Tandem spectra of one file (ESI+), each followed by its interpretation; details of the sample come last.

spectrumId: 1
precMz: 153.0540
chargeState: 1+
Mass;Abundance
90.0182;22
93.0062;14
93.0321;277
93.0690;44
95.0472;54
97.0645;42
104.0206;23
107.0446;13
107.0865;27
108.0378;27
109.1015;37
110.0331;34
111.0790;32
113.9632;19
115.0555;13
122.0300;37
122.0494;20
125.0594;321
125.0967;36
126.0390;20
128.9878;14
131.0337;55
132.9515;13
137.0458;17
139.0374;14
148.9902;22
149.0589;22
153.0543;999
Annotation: Ion formula C8H9O3+; adduct and structure open. Confidence 0.97. Observed at 2.1 min.
Peak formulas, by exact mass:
93.0321 C6H5O+
97.0645 C6H9O+
125.0594 C7H9O2+
139.0374 C7H7O3+
153.0543 C8H9O3+ precursor

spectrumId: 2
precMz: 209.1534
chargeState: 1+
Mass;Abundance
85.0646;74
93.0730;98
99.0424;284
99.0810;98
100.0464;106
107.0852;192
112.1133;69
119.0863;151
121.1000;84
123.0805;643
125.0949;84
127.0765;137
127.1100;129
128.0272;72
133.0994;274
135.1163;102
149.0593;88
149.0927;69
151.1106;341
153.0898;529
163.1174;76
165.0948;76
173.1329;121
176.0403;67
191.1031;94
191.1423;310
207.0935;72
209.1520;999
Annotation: Ion formula C13H21O2+; adduct and structure open. Confidence 1.00. Observed at 2.5 min.
Peak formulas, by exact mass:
85.0646 C5H9O+
107.0852 C8H11+
121.1000 C9H13+
123.0805 C8H11O+
125.0949 C8H13O+
135.1163 C10H15+
151.1106 C10H15O+
153.0898 C9H13O2+
191.1423 C13H19O+
209.1520 C13H21O2+ precursor
Possible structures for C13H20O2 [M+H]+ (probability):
CC(=O)C=CC12OC1(C)CCCC2(C)C, p=0.33
4-(5-hydroxy-2,6,6-trimethylcyclohexen-1-yl)but-3-en-2-one, CC(=O)C=CC1=C(C)CCC(O)C1(C)C, p=0.05
Nectriatone C, CC(=O)C=CC1(C)C(C)CCC(=O)C1C, p=0.05
none of these, p=0.57

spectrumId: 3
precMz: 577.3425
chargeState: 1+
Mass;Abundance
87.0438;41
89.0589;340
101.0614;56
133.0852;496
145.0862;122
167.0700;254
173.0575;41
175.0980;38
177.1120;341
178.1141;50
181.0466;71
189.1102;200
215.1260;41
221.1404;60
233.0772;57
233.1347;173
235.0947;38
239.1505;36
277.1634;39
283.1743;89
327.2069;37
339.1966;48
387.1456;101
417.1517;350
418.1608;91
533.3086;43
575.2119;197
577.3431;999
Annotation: Ion formula C25H53O14+; adduct and structure open. This ion alone may not settle the call. Confidence 0.94. Observed at 2.6 min.
Peak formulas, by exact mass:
87.0438 C4H7O2+
89.0589 C4H9O2+
133.0852 C6H13O3+
145.0862 C7H13O3+
167.0700 C9H11O3+
177.1120 C8H17O4+
215.1260 C11H19O4+
235.0947 C13H15O4+
277.1634 C13H25O6+
283.1743 C12H27O7+
577.3431 C25H53O14+ precursor

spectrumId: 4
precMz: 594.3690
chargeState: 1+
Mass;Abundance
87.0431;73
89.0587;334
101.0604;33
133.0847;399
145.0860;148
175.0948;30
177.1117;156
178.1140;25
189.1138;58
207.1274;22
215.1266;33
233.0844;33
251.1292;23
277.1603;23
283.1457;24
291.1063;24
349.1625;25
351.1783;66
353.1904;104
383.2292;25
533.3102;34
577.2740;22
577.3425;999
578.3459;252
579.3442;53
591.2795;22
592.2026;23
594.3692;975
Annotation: C25H56NO14+; most likely C25H52O14 as [M+NH4]+. No structure assigned. Confidence 0.92. Observed at 2.6 min.
Peak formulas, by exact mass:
87.0431 C4H7O2+
89.0587 C4H9O2+
133.0847 C6H13O3+
145.0860 C7H13O3+
177.1117 C8H17O4+
577.3425 C25H53O14+
594.3692 C25H56NO14+ precursor
Possible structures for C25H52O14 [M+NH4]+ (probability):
OCCOCCOCCOCCOCCOCCOCC(O)COCCOCCOCCOCCOCCO (in silico), p=0.06
OCCOCCOCCOCCOCCOCCOCCOCC(O)COCCOCCOCCOCCO (in silico), p=0.04
none of these, p=0.90

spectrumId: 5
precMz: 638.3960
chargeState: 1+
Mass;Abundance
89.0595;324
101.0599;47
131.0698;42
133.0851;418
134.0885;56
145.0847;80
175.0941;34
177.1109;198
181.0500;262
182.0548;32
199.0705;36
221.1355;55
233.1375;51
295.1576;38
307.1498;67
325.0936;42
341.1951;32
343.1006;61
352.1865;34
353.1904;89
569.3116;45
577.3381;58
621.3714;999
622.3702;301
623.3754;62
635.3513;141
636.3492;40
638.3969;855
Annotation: Formula only (level 4): C31H57N3O9, [M+Na]+. Observed at 2.7 min.
Peak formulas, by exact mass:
101.0599 C5H9O2+
131.0698 C6H11O3+
145.0847 C7H13O3+
233.1375 C11H21O5+
343.1006 C15H19O9+
621.3714 C31H54N2NaO9+
638.3969 C31H57N3NaO9+ precursor
